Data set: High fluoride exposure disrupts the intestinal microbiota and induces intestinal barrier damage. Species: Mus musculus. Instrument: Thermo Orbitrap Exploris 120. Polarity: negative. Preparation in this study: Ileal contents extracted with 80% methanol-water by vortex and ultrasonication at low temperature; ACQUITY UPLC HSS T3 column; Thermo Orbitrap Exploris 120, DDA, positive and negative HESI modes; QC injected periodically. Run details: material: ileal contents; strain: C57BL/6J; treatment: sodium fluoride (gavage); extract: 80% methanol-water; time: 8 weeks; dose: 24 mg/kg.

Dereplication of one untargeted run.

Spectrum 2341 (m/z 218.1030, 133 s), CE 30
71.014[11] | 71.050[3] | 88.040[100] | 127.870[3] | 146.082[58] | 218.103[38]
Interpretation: pantothenic acid, CC(C)(CO)C(O)C(=O)NCCC(=O)O; C9H17NO5, [M-H]-. No standard was run. Class: Organooxygen compounds.
Structure candidates for C9H17NO5 [M-H]-, most likely first: pantothenic acid, CC(C)(CO)C(O)C(=O)NCCC(=O)O: 97%; not listed: 3%
Assigned peaks: 218.103: C9H16NO5- precursor; 146.082: C6H12NO3- (loss of C3H4O2); 88.040: C3H6NO2- (loss of C6H10O3); 71.014: C3H3O2- (loss of C6H13NO3)

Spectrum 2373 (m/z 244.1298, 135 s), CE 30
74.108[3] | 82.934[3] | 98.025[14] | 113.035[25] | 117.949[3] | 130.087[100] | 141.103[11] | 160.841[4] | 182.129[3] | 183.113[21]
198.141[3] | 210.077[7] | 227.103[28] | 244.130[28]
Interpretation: Composition C10H18N3O4-; not identified further.
Assigned peaks: 244.130: C10H18N3O4- precursor; 227.103: C10H15N2O4- (loss of NH3); 183.113: C9H15N2O2- (loss of CH3NO2); 141.103: C7H13N2O- (loss of C3H5NO3); 130.087: C6H12NO2- (loss of C4H6N2O2); 113.035: C4H5N2O2- (loss of C6H13NO2); 98.025: C4H4NO2- (loss of C6H14N2O2)

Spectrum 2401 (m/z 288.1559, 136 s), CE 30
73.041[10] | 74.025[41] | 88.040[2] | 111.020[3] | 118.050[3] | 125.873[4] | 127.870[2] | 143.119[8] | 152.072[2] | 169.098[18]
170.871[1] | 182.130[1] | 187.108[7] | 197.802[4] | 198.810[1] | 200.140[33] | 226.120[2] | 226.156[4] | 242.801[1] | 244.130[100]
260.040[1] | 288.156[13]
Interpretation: C12H22N3O5-; most likely C12H23N3O5 as [M-H]-. No structure assigned.
Structure candidates for C12H23N3O5 [M-H]-, most likely first: Gly-Ile-Thr, CCC(C)C(NC(=O)CN)C(=O)NC(C(=O)O)C(C)O: 9%; Leu-Gly-Thr, CC(C)CC(N)C(=O)NCC(=O)NC(C(=O)O)C(C)O: 5%; Gly-Leu-Thr, CC(C)CC(NC(=O)CN)C(=O)NC(C(=O)O)C(C)O: 3%; not listed: 83%
Assigned peaks: 288.156: C12H22N3O5- precursor; 244.130: C10H18N3O4- (loss of C2H4O); 200.140: C9H18N3O2- (loss of C3H4O3); 187.108: C8H15N2O3- (loss of C4H7NO2); 169.098: C8H13N2O2- (loss of C4H9NO3); 143.119: C7H15N2O- (loss of C5H7NO4); 74.025: C2H4NO2-; 73.041: C2H5N2O-

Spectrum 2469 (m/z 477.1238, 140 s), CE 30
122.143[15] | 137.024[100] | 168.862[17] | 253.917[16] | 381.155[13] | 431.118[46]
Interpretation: Composition C19H25O14-; not identified further.
Assigned peaks: 431.118: C18H23O12- (loss of CH2O2); 137.024: C7H5O3-

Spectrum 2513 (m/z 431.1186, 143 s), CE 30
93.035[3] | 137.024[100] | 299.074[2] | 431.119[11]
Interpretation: C18H23O12-; most likely C18H24O12 as [M-H]-. No structure assigned.
Structure candidates for C18H24O12 [M-H]-, most likely first: O=C(O)c1ccc(OC2OC(CO)C(O)C(O)C2OC2OCC(O)(CO)C2O)cc1 (in silico): 15%; O=C(O)c1ccc(OC2OC(COC3OCC(O)(CO)C3O)C(O)C(O)C2O)cc1: 6%; Apiosylglucosyl 4-hydroxybenzoate, O=C(OC1OC(COC2OCC(O)(CO)C2O)C(O)C(O)C1O)c1ccc(O)cc1: 5%; O=C(OC1OC(CO)C(O)C(O)C1OC1OCC(O)(CO)C1O)c1ccc(O)cc1 (in silico): 3%; not listed: 71%
Assigned peaks: 431.119: C18H23O12- precursor; 137.024: C7H5O3-

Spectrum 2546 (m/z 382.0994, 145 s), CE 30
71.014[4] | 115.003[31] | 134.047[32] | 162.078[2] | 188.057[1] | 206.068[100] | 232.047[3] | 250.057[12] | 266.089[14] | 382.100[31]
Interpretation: [M-H]-, C14H17N5O8, O=C(O)CC(Nc1ncnc2c1ncn2C1OC(CO)C(O)C1O)C(=O)O, S-N6-succinyladenosine [level 2].
Assigned peaks: 382.100: C14H16N5O8- precursor; 266.089: C10H12N5O4- (loss of C4H4O4); 250.057: C9H8N5O4- (loss of C5H8O4); 232.047: C9H6N5O3- (loss of C5H10O5); 206.068: C8H8N5O2- (loss of C6H8O6); 188.057: C8H6N5O- (loss of C6H10O7); 162.078: C7H8N5-; 134.047: C5H4N5- deprotonated adenine; 115.003: C4H3O4-; 71.014: C3H3O2-

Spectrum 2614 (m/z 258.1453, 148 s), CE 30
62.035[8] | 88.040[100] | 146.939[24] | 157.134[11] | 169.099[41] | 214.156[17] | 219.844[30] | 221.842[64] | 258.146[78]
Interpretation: C11H20N3O4-; most likely C11H21N3O4 as [M-H]-. No structure assigned.
Structure candidates for C11H21N3O4 [M-H]-, most likely first: Gly-Ile-Ala, CCC(C)C(NC(=O)CN)C(=O)NC(C)C(=O)O: 7%; Gly-Leu-Ala, CC(C)CC(NC(=O)CN)C(=O)NC(C)C(=O)O: 7%; not listed: 86%
Assigned peaks: 258.146: C11H20N3O4- precursor; 214.156: C10H20N3O2- (loss of CO2); 169.099: C8H13N2O2- (loss of C3H7NO2); 157.134: C8H17N2O- (loss of C3H3NO3); 88.040: C3H6NO2- (loss of C8H14N2O2)

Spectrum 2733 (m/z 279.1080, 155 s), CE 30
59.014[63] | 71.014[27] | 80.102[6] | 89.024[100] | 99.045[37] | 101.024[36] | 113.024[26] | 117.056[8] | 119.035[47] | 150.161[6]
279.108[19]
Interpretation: C11H19O8-; most likely C11H20O8 as [M-H]-. No structure assigned.
Assigned peaks: 279.108: C11H19O8- precursor; 119.035: C4H7O4- (loss of C7H12O4); 113.024: C5H5O3- (loss of C6H14O5); 101.024: C4H5O3- (loss of C7H14O5); 99.045: C5H7O2- (loss of C6H12O6); 89.024: C3H5O3- (loss of C8H14O5); 71.014: C3H3O2-; 59.014: C2H3O2-

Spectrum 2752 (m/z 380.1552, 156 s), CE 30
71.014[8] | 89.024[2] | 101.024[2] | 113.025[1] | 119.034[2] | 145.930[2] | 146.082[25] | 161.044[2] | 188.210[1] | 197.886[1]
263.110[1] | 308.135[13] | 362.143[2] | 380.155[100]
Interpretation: Composition C15H26NO10-; not identified further. Class: Fatty Acyls.
Assigned peaks: 380.155: C15H26NO10- precursor; 308.135: C12H22NO8- (loss of C3H4O2); 161.044: C6H9O5-; 146.082: C6H12NO3-; 119.034: C4H7O4-; 113.025: C5H5O3-; 101.024: C4H5O3-; 89.024: C3H5O3-; 71.014: C3H3O2-

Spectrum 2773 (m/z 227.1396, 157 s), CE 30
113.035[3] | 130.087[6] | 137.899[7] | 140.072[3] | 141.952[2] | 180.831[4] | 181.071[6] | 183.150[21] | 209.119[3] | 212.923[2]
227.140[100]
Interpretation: C11H19N2O3-; most likely C11H20N2O3 as [M-H]-. No structure assigned. Class: Carboxylic acids and derivatives.
Structure candidates for C11H20N2O3 [M-H]-, most likely first: Pro-ile, CCC(C)C(NC(=O)C1CCCN1)C(=O)O: 32%; not listed: 68%
Assigned peaks: 227.140: C11H19N2O3- precursor; 183.150: C10H19N2O- (loss of CO2); 140.072: C7H10NO2- (loss of C4H9NO); 130.087: C6H12NO2- (loss of C5H7NO); 113.035: C4H5N2O2- (loss of C7H14O)

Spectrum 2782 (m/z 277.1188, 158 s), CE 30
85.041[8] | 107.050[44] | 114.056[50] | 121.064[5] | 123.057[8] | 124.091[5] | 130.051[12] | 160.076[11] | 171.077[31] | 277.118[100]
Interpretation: C14H17N2O4-; most likely C14H18N2O4 as [M-H]-. No structure assigned. Class: Carboxylic acids and derivatives.
Structure candidates for C14H18N2O4 [M-H]-, most likely first: tyrosyl-proline, NC(Cc1ccc(O)cc1)C(=O)N1CCCC1C(=O)O: 36%; NC(Cc1ccccc1)C(=O)N1CC(O)CC1C(=O)O: 8%; not listed: 56%
Assigned peaks: 277.118: C14H17N2O4- precursor; 171.077: C7H11N2O3- (loss of C7H6O); 160.076: C10H10NO- (loss of C4H7NO3); 130.051: C5H8NO3- (loss of C9H9NO); 123.057: C6H7N2O- (loss of C8H10O3); 114.056: C5H8NO2- (loss of C9H9NO2); 107.050: C7H7O- (loss of C7H10N2O3); 85.041: C3H5N2O- (loss of C11H12O3)

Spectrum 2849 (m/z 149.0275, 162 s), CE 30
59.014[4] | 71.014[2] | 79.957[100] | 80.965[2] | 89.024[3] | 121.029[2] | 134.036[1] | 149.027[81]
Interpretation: C5H9O3S-; most likely C5H10O3S as [M-H]-. No structure assigned. Class: Organic sulfonic acids and derivatives.
Structure candidates for C5H10O3S [M-H]-, most likely first: pent-2-ene-1-sulfonic acid, CCC=CCS(=O)(=O)O: 9%; 2-methylbut-2-ene-1-sulfonic acid, CC=C(C)CS(=O)(=O)O: 6%; 3-methylbut-2-ene-1-sulfonic acid, CC(C)=CCS(=O)(=O)O: 4%; not listed: 81%

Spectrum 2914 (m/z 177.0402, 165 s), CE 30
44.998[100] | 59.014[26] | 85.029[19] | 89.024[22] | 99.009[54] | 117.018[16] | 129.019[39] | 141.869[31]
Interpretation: Composition C6H9O6-; not identified further.
Assigned peaks: 129.019: C5H5O4- (loss of CH4O2); 117.018: C4H5O4- (loss of C2H4O2); 99.009: C4H3O3- (loss of C2H6O3); 89.024: C3H5O3- (loss of C3H4O3); 85.029: C4H5O2- (loss of C2H4O4); 59.014: C2H3O2- (loss of C4H6O4); 44.998: CHO2- (loss of C5H8O4)

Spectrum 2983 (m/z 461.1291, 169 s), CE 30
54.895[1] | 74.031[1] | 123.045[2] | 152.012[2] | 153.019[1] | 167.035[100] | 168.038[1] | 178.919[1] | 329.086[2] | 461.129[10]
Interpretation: C19H25O13-; most likely C19H26O13 as [M-H]-. No structure assigned.
Structure candidates for C19H26O13 [M-H]-, most likely first: COc1cc(C(=O)OC2OC(CO)C(O)C(O)C2OC2OCC(O)(CO)C2O)ccc1O: 12%; COc1cc(C(=O)O)ccc1OC1OC(CO)C(O)C(O)C1OC1OCC(O)(CO)C1O (in silico): 5%; not listed: 83%
Assigned peaks: 461.129: C19H25O13- precursor; 167.035: C8H7O4-

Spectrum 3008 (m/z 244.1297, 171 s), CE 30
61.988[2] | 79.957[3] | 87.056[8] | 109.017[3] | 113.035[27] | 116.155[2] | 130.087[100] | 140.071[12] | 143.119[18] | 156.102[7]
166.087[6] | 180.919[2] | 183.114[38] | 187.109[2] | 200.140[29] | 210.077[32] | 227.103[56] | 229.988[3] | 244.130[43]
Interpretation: C10H18N3O4-; most likely C10H19N3O4 as [M-H]-. No structure assigned. Class: Carboxylic acids and derivatives.
Assigned peaks: 244.130: C10H18N3O4- precursor; 227.103: C10H15N2O4- (loss of NH3); 200.140: C9H18N3O2- (loss of CO2); 183.114: C9H15N2O2- (loss of CH3NO2); 166.087: C9H12NO2- (loss of CH6N2O2); 156.102: C8H14NO2- (loss of C2H4N2O2); 143.119: C7H15N2O- (loss of C3H3NO3); 140.071: C7H10NO2- (loss of C3H8N2O2); 130.087: C6H12NO2- (loss of C4H6N2O2); 113.035: C4H5N2O2- (loss of C6H13NO2); 87.056: C3H7N2O- (loss of C7H11NO3)

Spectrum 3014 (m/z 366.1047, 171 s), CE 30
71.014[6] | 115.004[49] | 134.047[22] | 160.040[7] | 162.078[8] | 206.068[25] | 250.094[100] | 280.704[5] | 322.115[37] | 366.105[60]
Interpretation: C14H16N5O7-; most likely C14H17N5O7 as [M-H]-. No structure assigned. Class: Purine nucleosides.
Structure candidates for C14H17N5O7 [M-H]-, most likely first: O=C(O)CC(Nc1ncnc2c1ncn2C1CC(O)C(CO)O1)C(=O)O (in silico): 22%; not listed: 78%
Assigned peaks: 366.105: C14H16N5O7- precursor; 322.115: C13H16N5O5- (loss of CO2); 250.094: C10H12N5O3- (loss of C4H4O4); 206.068: C8H8N5O2- (loss of C6H8O5); 162.078: C7H8N5-; 160.040: C9H6NO2-; 134.047: C5H4N5-; 115.004: C4H3O4-; 71.014: C3H3O2-

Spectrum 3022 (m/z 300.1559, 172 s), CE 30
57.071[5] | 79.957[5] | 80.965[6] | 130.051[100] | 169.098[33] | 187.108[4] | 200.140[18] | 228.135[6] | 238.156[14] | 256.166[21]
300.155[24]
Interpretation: Composition C13H22N3O5-; not identified further. Class: Carboxylic acids and derivatives.
Assigned peaks: 300.155: C13H22N3O5- precursor; 256.166: C12H22N3O3- (loss of CO2); 238.156: C12H20N3O2- (loss of CH2O3); 228.135: C10H18N3O3- (loss of C3H4O2); 200.140: C9H18N3O2- (loss of C4H4O3); 187.108: C8H15N2O3- (loss of C5H7NO2); 169.098: C8H13N2O2- (loss of C5H9NO3); 130.051: C5H8NO3- (loss of C8H14N2O2); 57.071: C4H9-

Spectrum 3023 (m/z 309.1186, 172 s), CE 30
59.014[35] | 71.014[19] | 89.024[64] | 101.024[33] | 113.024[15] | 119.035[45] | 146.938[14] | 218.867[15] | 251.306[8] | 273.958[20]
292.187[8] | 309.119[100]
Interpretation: Composition C12H21O9-; not identified further.
Assigned peaks: 309.119: C12H21O9- precursor; 119.035: C4H7O4- (loss of C8H14O5); 113.024: C5H5O3- (loss of C7H16O6); 101.024: C4H5O3-; 89.024: C3H5O3-; 71.014: C3H3O2-; 59.014: C2H3O2-

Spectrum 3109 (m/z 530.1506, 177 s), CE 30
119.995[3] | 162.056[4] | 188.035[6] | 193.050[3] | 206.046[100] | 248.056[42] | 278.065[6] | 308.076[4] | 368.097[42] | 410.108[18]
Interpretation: Composition C22H28NO14-; not identified further.
Assigned peaks: 410.108: C18H20NO10- (loss of C4H8O4); 368.097: C16H18NO9- (loss of C6H10O5); 308.076: C14H14NO7-; 248.056: C12H10NO5-; 206.046: C10H8NO4-; 188.035: C10H6NO3-; 162.056: C9H8NO2-

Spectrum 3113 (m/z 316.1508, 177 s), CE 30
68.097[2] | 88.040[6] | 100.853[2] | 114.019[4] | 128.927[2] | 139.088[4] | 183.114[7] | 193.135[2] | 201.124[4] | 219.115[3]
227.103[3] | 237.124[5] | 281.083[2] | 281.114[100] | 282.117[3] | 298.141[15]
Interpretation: C13H22N3O6-; most likely C13H23N3O6 as [M-H]-. No structure assigned. Class: Polypeptides.
Structure candidates for C13H23N3O6 [M-H]-, most likely first: Asp-Leu-Ala, CC(C)CC(NC(=O)C(N)CC(=O)O)C(=O)NC(C)C(=O)O: 30%; Asp-Ile-Ala, CCC(C)C(NC(=O)C(N)CC(=O)O)C(=O)NC(C)C(=O)O: 12%; not listed: 58%
Assigned peaks: 281.114: C13H17N2O5- (loss of H2O + NH3); 237.124: C12H17N2O3- (loss of CH5NO3); 201.124: C9H17N2O3- (loss of C4H5NO3); 183.114: C9H15N2O2- (loss of C4H7NO4); 139.088: C7H11N2O- (loss of C6H11NO5); 88.040: C3H6NO2-

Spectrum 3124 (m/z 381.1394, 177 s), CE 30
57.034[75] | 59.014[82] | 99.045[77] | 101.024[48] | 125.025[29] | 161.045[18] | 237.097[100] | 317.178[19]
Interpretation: Composition C15H25O11-; not identified further. Class: Saccharolipids.
Assigned peaks: 237.097: C9H17O7- (loss of C6H8O4); 161.045: C6H9O5-; 125.025: C6H5O3-; 101.024: C4H5O3-; 99.045: C5H7O2-; 59.014: C2H3O2-; 57.034: C3H5O-

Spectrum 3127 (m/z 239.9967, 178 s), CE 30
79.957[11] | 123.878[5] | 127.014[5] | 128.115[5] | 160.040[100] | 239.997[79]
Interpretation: C9H6NO5S-; most likely C9H7NO5S as [M-H]-. No structure assigned.
Assigned peaks: 239.997: C9H6NO5S- precursor; 160.040: C9H6NO2- (loss of SO3)

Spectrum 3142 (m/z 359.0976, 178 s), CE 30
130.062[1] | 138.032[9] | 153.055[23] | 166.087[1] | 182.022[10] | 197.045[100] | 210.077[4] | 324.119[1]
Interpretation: C15H19O10-; most likely C15H20O10 as [M-H]-. No structure assigned.
Structure candidates for C15H20O10 [M-H]-, most likely first: Glucosyringic acid, COc1cc(C(=O)O)cc(OC)c1OC1OC(CO)C(O)C(O)C1O: 19%; not listed: 81%
Assigned peaks: 197.045: C9H9O5- (loss of C6H10O5); 182.022: C8H6O5-•; 153.055: C8H9O3-

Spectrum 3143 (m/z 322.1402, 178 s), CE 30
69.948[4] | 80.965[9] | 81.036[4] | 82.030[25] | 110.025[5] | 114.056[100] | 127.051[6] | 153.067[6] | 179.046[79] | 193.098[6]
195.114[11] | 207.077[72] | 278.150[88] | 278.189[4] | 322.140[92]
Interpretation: Composition C15H20N3O5-; not identified further.
Assigned peaks: 322.140: C15H20N3O5- precursor; 278.150: C14H20N3O3- (loss of CO2); 207.077: C10H11N2O3- (loss of C5H9NO2); 195.114: C10H15N2O2- (loss of C5H5NO3); 193.098: C10H13N2O2- (loss of C5H7NO3); 179.046: C8H7N2O3- (loss of C7H13NO2); 153.067: C7H9N2O2- (loss of C8H11NO3); 127.051: C5H7N2O2- (loss of C10H13NO3); 114.056: C5H8NO2-; 110.025: C5H4NO2-; 82.030: C4H4NO-

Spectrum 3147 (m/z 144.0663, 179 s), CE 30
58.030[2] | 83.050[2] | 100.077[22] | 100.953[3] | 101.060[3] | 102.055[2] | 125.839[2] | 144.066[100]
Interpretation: C6H10NO3-; most likely C6H11NO3 as [M-H]-. No structure assigned.
Assigned peaks: 144.066: C6H10NO3- precursor; 102.055: C4H8NO2- (loss of C2H2O); 101.060: C5H9O2- (loss of HNCO); 100.077: C5H10NO- (loss of CO2); 83.050: C5H7O- (loss of CH3NO2); 58.030: C2H4NO- (loss of C4H6O2)
